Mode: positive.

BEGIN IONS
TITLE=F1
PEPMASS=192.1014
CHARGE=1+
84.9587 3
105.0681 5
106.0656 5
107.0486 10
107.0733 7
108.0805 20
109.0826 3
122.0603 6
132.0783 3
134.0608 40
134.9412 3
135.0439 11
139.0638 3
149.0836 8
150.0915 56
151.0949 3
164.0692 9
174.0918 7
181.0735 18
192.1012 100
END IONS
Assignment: The ion is C11H14NO2+. Likely class: Pyridines and derivatives. Retention time: 147 s.
Assigned peaks: 106.0656 C7H8N+; 107.0486 C7H7O+; 107.0733 C7H9N+•; 108.0805 C7H10N+; 122.0603 C7H8NO+; 134.0608 C8H8NO+; 135.0439 C8H7O2+; 149.0836 C9H11NO+•; 150.0915 C9H12NO+; 174.0918 C11H12NO+; 192.1012 C11H14NO2+ precursor

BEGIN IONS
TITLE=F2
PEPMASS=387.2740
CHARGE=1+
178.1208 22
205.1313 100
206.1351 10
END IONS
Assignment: The ion is C20H36N4NaO2+. Retention time: 218 s.
Assigned peaks: 178.1208 C9H17NNaO+; 205.1313 C10H18N2NaO+

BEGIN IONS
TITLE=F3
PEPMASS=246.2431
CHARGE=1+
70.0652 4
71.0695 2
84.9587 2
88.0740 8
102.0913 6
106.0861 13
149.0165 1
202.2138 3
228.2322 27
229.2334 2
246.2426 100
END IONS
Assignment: The ion is C14H32NO2+. Retention time: 268 s.
Assigned peaks: 228.2322 C14H30NO+; 246.2426 C14H32NO2+ precursor

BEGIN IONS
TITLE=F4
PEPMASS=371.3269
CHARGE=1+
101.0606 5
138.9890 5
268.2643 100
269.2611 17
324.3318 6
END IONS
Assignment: The ion is C21H43N2O3+. Retention time: 349 s.
Assigned peaks: 101.0606 C5H9O2+; 268.2643 C17H34NO+

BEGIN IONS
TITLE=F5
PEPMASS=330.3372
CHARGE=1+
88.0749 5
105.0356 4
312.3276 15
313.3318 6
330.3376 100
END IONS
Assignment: The ion is C20H44NO2+. Retention time: 386 s.
Assigned peaks: 88.0749 C4H10NO+; 312.3276 C20H42NO+; 330.3376 C20H44NO2+ precursor

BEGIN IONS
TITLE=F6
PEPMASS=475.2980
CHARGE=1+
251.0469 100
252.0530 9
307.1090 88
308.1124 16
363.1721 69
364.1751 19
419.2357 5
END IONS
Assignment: Likely formula C28H43O4P ([M+H]+, ion C28H44O4P+). Likely class: Organic phosphoric acids and derivatives. Retention time: 495 s.
Assigned peaks: 251.0469 C12H12O4P+; 307.1090 C16H20O4P+; 363.1721 C20H28O4P+; 419.2357 C24H36O4P+
Ranked candidates for C28H43O4P [M+H]+: bis(2,4-ditert-butylphenyl) hydrogen phosphate, CC(C)(C)c1ccc(OP(=O)(O)Oc2ccc(C(C)(C)C)cc2C(C)(C)C)c(C(C)(C)C)c1 (30%); bis(2,6-ditert-butylphenyl) hydrogen phosphate, CC(C)(C)c1cccc(C(C)(C)C)c1OP(=O)(O)Oc1c(C(C)(C)C)cccc1C(C)(C)C (7%); CC(C)(C)CC(C)(C)c1ccc(OP(=O)(O)Oc2ccc(C(C)(C)CC(C)(C)C)cc2)cc1 (4%); bis(3,5-ditert-butylphenyl) hydrogen phosphate, CC(C)(C)c1cc(OP(=O)(O)Oc2cc(C(C)(C)C)cc(C(C)(C)C)c2)cc(C(C)(C)C)c1 (3%); not listed (56%)

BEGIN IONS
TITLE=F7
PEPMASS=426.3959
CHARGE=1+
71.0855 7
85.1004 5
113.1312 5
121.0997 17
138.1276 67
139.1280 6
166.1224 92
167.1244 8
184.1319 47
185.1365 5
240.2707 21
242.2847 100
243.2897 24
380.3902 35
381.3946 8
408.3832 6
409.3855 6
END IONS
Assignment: Likely formula C26H51NO3 ([M+H]+, ion C26H52NO3+). Likely class: Fatty Acyls. Retention time: 519 s.
Assigned peaks: 71.0855 C5H11+; 85.1004 C6H13+; 138.1276 C9H16N+; 166.1224 C10H16NO+; 242.2847 C16H36N+; 380.3902 C25H50NO+; 408.3832 C26H50NO2+
Ranked candidates for C26H51NO3 [M+H]+: CCCCCCCCCCCCCCCCNC(=O)CCCCCCCCC(=O)O (in silico) (18%); not listed (82%)

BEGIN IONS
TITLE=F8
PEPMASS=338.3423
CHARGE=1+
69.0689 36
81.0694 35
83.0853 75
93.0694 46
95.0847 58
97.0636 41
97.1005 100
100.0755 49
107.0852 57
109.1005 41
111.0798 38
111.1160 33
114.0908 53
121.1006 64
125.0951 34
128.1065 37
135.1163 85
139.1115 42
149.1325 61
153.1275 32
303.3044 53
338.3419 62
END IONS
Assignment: The ion is C22H44NO+. Retention time: 550 s.
Assigned peaks: 69.0689 C5H9+; 81.0694 C6H9+; 83.0853 C6H11+; 93.0694 C7H9+; 95.0847 C7H11+; 97.1005 C7H13+; 100.0755 C5H10NO+; 107.0852 C8H11+; 109.1005 C8H13+; 111.0798 C7H11O+; 111.1160 C8H15+; 114.0908 C6H12NO+; 121.1006 C9H13+; 128.1065 C7H14NO+; 135.1163 C10H15+; 139.1115 C9H15O+; 149.1325 C11H17+; 153.1275 C10H17O+; 303.3044 C22H39+; 338.3419 C22H44NO+ precursor

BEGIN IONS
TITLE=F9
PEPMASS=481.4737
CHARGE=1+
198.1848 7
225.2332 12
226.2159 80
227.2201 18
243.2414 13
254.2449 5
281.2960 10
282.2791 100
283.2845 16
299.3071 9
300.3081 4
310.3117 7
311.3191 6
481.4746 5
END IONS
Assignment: Likely formula C30H60N2O2 ([M+H]+, ion C30H61N2O2+). Retention time: 600 s.
Assigned peaks: 198.1848 C12H24NO+; 225.2332 C14H29N2+; 226.2159 C14H28NO+; 281.2960 C18H37N2+; 282.2791 C18H36NO+; 299.3071 C18H39N2O+; 310.3117 C20H40NO+; 481.4746 C30H61N2O2+ precursor
Ranked candidates for C30H60N2O2 [M+H]+: CCCCCCCCCCCCCCCC(=O)NCCNC(=O)CCCCCCCCCCC (in silico) (18%); not listed (82%)

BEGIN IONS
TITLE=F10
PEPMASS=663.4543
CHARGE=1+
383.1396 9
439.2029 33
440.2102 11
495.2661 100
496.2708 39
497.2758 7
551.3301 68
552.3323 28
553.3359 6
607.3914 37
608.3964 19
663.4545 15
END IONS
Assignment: C42H63O4P, seen as [M+H]+. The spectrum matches Tris(2,4-di-tert-butylphenyl)phosphate, CC(C)(C)c1ccc(OP(=O)(Oc2ccc(C(C)(C)C)cc2C(C)(C)C)Oc2ccc(C(C)(C)C)cc2C(C)(C)C)c(C(C)(C)C)c1 (MSI level 2). (Organic acids and derivatives / Organic phosphoric acids and derivatives). Retention time: 673 s.
Assigned peaks: 383.1396 C22H24O4P+; 439.2029 C26H32O4P+; 440.2102 C26H33O4P+•; 495.2661 C30H40O4P+; 551.3301 C34H48O4P+; 607.3914 C38H56O4P+; 608.3964 C38H57O4P+•; 663.4545 C42H64O4P+ precursor

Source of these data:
MS platform: maXis
Study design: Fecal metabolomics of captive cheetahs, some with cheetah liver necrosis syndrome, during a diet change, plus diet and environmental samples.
Run type: blank
Data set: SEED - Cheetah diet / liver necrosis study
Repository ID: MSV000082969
